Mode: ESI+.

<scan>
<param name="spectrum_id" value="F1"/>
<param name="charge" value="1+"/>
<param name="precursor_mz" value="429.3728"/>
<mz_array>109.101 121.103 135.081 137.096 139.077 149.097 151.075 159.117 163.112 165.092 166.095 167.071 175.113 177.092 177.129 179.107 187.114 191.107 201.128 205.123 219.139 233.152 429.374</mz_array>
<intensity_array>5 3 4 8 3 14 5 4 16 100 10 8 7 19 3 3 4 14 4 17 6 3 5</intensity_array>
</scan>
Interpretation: Main product ions: 205.123 C13H17O2+, 177.092 C11H13O2+, 165.092 C10H13O2+. The ion is C29H49O2+. Class: Prenol lipids. Confidence 0.99. Eluted at 607 s.
Candidates, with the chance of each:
  Cc1c(C)c2c(c(C)c1O)C=CC(C)(CCCC(C)CCCC(C)CCCC(C)C)O2 as [M+H]+, p=12%
  Tocopherylquinone, CC1=C(C)C(=O)C(CCC(C)(O)CCCC(C)CCCC(C)CCCC(C)C)=C(C)C1=O as [M+H-H2O]+, p=9%
  Cc1c(C)c2c(c(C)c1O)CCC(C)(CCCC(C)CCCC(C)CCCC(C)(C)O)O2 as [M+H-H2O]+, p=4%
  13-hydroxy-alpha-tocopherol, Cc1c(C)c2c(c(C)c1O)CCC(C)(CCCC(C)CCCC(C)CCCC(C)CO)O2 as [M+H-H2O]+, p=3%
  not listed, p=72%

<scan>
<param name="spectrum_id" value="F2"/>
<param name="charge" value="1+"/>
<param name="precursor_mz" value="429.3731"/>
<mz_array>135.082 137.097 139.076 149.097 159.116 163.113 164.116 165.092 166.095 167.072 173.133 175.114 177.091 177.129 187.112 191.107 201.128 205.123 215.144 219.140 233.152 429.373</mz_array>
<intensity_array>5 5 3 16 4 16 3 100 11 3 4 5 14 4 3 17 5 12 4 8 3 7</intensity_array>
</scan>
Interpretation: Main product ions: 191.107 C12H15O2+, 165.092 C10H13O2+. The ion is C29H49O2+. Class: Prenol lipids. Confidence 0.99. Eluted at 608 s.
Candidates, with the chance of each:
  Cc1c(C)c2c(c(C)c1O)C=CC(C)(CCCC(C)CCCC(C)CCCC(C)C)O2 as [M+H]+, p=12%
  Tocopherylquinone, CC1=C(C)C(=O)C(CCC(C)(O)CCCC(C)CCCC(C)CCCC(C)C)=C(C)C1=O as [M+H-H2O]+, p=9%
  Cc1c(C)c2c(c(C)c1O)CCC(C)(CCCC(C)CCCC(C)CCCC(C)(C)O)O2 as [M+H-H2O]+, p=4%
  13-hydroxy-alpha-tocopherol, Cc1c(C)c2c(c(C)c1O)CCC(C)(CCCC(C)CCCC(C)CCCC(C)CO)O2 as [M+H-H2O]+, p=3%
  not listed, p=72%

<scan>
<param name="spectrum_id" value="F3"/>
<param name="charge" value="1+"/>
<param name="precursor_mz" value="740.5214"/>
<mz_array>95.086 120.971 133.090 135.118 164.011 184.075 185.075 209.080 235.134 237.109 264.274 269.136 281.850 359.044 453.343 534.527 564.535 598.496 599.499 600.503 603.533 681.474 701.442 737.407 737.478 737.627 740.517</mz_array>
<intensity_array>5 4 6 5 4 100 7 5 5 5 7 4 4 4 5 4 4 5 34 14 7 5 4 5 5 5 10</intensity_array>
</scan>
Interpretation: Fragments: 135.118 C10H15+, 95.086 C7H11+. The ion is C41H75NO8P+. Class: Glycerophospholipids. Confidence 0.92. Eluted at 613 s.

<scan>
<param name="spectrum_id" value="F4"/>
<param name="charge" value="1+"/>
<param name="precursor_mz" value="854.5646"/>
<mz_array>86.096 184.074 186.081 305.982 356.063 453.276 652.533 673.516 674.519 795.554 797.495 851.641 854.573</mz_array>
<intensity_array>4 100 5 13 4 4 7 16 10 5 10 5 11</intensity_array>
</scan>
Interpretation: Fragments are those of a phosphatidylcholine. Mass fits PC 42:10, C50H80NO8P, as [M+H]+. Eluted at 613 s.

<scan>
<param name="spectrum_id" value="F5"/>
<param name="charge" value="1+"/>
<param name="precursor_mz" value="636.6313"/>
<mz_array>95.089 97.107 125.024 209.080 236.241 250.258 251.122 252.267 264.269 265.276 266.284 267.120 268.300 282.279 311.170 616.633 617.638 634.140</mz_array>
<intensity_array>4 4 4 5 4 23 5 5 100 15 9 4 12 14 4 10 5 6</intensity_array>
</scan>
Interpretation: Assigned ions: 268.300 C18H38N+, 266.284 C18H36N+, 264.269 C18H34N+, 236.241 C16H30N+. Cer 18:1;O2/23:0, C41H81NO3, [M+H]+; ceramide by its class-specific fragments. Eluted at 618 s.

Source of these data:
Source: Homo sapiens
MS platform: maXis
Preparation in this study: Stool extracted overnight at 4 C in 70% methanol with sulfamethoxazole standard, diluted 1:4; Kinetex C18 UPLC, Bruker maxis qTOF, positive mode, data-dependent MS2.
Material: blood serum
Clinical group: inflammatory bowel disease
Project: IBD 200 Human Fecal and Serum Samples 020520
